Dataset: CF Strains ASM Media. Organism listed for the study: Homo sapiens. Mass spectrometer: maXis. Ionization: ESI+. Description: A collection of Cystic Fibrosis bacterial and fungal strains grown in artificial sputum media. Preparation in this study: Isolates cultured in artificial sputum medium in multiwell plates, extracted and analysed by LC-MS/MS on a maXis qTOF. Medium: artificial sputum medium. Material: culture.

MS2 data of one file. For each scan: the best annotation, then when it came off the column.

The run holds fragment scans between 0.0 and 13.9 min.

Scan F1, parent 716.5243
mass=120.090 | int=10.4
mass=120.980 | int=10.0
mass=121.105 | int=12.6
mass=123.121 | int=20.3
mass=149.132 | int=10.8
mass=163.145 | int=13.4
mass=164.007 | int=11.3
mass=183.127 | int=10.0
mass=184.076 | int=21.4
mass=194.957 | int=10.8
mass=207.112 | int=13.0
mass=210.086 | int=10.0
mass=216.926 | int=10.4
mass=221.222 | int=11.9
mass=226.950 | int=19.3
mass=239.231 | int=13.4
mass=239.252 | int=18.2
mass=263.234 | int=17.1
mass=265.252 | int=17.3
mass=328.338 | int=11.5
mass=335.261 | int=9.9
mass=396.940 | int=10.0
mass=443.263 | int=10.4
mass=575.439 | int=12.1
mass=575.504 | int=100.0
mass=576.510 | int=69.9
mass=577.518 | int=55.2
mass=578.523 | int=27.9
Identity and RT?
Ion formula C39H75NO8P+; adduct and structure open. Class: Glycerophospholipids. RT 13.2 min.
Fragment ions: 149.132 C11H17+; 184.076 C12H10NO+; 265.252 C18H33O+; 575.504 C37H67O4+; 576.510 C33H71NO4P+; 577.518 C37H69O4+

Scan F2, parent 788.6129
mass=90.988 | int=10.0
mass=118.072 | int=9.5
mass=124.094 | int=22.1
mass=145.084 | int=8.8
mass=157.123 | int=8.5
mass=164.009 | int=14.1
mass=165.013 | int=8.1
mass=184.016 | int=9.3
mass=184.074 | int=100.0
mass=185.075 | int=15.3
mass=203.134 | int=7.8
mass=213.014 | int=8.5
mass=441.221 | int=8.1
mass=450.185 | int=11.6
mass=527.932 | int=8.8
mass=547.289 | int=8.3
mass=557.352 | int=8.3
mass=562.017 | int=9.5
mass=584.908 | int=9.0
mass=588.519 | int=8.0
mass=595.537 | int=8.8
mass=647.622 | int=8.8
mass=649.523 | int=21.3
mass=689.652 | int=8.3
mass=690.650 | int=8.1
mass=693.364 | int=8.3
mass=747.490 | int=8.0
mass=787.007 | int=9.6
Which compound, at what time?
Fragments are those of a phosphatidylcholine. Mass fits PC 36:1, C44H86NO8P, as [M+H]+. Sum composition; the individual chains are not resolved. RT 11.1 min.
Fragment ions: 157.123 C9H17O2+; 184.016 C7H7NO3P+; 213.014 C5H10O7P+

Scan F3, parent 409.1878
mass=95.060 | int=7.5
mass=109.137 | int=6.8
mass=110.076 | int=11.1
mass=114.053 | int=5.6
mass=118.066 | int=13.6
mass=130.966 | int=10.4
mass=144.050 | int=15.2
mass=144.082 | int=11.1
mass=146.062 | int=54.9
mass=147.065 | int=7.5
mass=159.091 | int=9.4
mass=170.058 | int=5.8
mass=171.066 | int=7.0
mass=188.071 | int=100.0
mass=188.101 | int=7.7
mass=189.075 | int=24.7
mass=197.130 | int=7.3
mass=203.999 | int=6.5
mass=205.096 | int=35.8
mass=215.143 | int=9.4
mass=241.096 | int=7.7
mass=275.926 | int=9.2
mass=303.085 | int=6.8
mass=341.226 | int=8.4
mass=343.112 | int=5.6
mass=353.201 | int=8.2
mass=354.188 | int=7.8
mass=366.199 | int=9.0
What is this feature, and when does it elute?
Ion formula C22H25N4O4+; adduct and structure open. Class: Indoles and derivatives. RT 1.3 min.
Fragment ions: 95.060 C5H7N2+; 118.066 C8H8N+; 144.082 C10H10N+; 159.091 C10H11N2+; 188.071 C11H10NO2+; 205.096 C11H13N2O2+; 215.143 C15H19O+; 241.096 C14H13N2O2+
Ranked candidates for C11H12N2O2 [2M+H]+: 30% Tryptophan, NC(Cc1c[nH]c2ccccc12)C(=O)O; 70% not listed

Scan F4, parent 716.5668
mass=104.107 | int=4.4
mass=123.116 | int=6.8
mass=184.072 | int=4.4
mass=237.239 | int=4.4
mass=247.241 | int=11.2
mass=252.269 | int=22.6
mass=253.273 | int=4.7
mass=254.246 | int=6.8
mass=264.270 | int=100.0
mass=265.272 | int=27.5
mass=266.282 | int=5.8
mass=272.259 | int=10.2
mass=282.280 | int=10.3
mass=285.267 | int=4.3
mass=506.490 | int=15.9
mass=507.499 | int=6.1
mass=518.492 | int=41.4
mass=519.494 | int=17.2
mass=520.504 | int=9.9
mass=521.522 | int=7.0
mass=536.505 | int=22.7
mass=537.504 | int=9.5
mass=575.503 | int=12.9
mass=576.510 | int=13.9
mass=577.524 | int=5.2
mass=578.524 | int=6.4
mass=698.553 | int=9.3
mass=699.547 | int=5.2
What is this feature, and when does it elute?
C40H77NO9, [M+H]+: HexCer 34:1;O3 or an isomer (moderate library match). Only the total of carbons and double bonds is known. Compound class: hexosylceramide. RT 10.7 min.
Fragment ions: 252.269 C17H34N+; 264.270 C18H34N+; 272.259 C16H34NO2+; 282.280 C18H36NO+; 506.490 C33H64NO2+; 518.492 C34H64NO2+; 536.505 C34H66NO3+

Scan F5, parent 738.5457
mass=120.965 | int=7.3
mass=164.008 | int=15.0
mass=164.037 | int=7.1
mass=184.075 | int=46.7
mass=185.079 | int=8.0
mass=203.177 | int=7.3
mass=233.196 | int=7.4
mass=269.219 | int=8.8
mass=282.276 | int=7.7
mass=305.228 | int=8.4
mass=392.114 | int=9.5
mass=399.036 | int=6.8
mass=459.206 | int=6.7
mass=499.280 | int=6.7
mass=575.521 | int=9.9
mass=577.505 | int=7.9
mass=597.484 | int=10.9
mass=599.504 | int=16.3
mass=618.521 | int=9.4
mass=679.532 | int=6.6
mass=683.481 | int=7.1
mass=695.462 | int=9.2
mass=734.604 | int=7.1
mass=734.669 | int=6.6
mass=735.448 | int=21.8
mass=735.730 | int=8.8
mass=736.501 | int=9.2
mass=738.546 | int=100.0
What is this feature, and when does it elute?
ether phosphatidylcholine; PC O-34:5; C42H76NO7P; [M+H]+. Only the total of carbons and double bonds is known. RT 10.6 min.
Fragment ions: 184.075 C12H10NO+; 305.228 C23H29+; 499.280 C26H44O7P+; 599.504 C39H67O4+; 618.521 C35H73NO5P+; 738.546 C42H77NO7P+ precursor

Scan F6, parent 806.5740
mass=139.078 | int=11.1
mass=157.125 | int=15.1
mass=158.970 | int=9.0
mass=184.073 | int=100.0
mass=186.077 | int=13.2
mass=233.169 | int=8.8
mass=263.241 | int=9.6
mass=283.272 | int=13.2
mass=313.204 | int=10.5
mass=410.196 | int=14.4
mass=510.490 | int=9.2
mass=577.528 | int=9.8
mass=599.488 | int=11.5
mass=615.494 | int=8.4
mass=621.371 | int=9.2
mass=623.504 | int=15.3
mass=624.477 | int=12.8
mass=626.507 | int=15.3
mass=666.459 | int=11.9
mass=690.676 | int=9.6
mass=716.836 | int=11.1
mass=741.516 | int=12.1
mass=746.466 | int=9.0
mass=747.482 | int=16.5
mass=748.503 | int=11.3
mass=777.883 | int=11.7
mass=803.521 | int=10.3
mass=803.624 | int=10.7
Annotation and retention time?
Fragments are those of a phosphatidylcholine. Mass fits PC 38:6, C46H80NO8P, as [M+H]+. RT 11.9 min.
Fragment ions: 158.970 CH4O7P+; 184.073 C5H15NO4P+; 510.490 C32H64NO3+; 577.528 C34H74O4P+

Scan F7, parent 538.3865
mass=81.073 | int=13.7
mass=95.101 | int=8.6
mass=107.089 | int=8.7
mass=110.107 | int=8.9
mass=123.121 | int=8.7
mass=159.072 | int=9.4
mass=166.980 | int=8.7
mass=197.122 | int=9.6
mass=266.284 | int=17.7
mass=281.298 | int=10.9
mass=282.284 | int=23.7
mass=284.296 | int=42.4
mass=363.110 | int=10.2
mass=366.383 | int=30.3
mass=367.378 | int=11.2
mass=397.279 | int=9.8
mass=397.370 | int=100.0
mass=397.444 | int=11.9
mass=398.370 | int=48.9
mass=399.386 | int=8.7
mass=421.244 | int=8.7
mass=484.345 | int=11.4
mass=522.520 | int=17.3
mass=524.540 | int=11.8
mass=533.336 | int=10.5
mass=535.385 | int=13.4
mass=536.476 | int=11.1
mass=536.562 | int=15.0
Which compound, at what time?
Lipid: LPE 22:0 (C27H56NO7P, [M+H]+). RT 8.9 min.
Fragment ions: 266.284 C18H36N+; 284.296 C18H38NO+; 397.370 C25H49O3+; 399.386 C25H51O3+

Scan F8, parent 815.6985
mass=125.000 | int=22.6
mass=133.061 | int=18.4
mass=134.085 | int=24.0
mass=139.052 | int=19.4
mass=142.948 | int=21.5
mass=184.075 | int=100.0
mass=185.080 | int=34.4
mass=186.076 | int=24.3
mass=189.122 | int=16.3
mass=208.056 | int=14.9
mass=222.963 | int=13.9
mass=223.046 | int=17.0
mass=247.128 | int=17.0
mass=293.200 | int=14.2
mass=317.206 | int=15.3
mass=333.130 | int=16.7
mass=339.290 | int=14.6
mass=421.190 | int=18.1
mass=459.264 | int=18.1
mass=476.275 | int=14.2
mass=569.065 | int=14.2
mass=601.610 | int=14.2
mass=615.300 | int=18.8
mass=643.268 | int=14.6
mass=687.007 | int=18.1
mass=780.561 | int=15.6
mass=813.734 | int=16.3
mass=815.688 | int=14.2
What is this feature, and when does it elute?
Level 3: SM 42:1;O2 | C47H95N2O6P | [M+H]+. RT 6.7 min.
Fragment ions: 125.000 C2H6O4P+; 133.061 C4H9N2O3+; 189.122 C8H17N2O3+

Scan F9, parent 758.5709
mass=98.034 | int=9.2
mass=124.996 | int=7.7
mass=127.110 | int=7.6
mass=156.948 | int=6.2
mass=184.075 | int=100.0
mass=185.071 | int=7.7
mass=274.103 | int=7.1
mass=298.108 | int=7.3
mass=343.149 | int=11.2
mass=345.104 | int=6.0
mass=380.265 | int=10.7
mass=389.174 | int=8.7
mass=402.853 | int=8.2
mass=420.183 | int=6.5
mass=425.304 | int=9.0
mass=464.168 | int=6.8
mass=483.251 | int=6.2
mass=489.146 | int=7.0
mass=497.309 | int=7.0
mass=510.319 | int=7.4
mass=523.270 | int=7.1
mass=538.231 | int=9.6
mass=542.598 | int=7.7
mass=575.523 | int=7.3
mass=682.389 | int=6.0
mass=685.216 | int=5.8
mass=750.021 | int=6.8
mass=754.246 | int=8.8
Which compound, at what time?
Level 3: PC 34:2 | C42H80NO8P | [M+H]+. Only the total of carbons and double bonds is known. RT 6.5 min.
Fragment ions: 274.103 C8H21NO7P+; 425.304 C21H46O6P+; 510.319 C24H49NO8P+

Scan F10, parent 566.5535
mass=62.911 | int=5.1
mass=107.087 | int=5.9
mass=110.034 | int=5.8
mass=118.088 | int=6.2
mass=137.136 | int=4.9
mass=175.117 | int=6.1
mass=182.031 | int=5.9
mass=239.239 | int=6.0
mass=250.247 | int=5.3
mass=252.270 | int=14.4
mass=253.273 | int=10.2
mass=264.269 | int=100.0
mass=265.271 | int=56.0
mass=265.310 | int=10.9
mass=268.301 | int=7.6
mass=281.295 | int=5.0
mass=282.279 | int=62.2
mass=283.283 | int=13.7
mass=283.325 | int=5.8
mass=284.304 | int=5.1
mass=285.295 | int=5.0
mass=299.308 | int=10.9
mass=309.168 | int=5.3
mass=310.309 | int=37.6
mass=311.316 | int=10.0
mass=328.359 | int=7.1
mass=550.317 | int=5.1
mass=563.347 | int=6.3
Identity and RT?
Lipid: Cer 18:1;O2/18:0 (C36H71NO3, [M+H]+). RT 11.0 min.
Fragment ions: 118.088 C5H12NO2+; 252.270 C17H34N+; 264.269 C18H34N+; 268.301 C18H38N+; 282.279 C18H36NO+; 310.309 C20H40NO+; 328.359 C21H46NO+
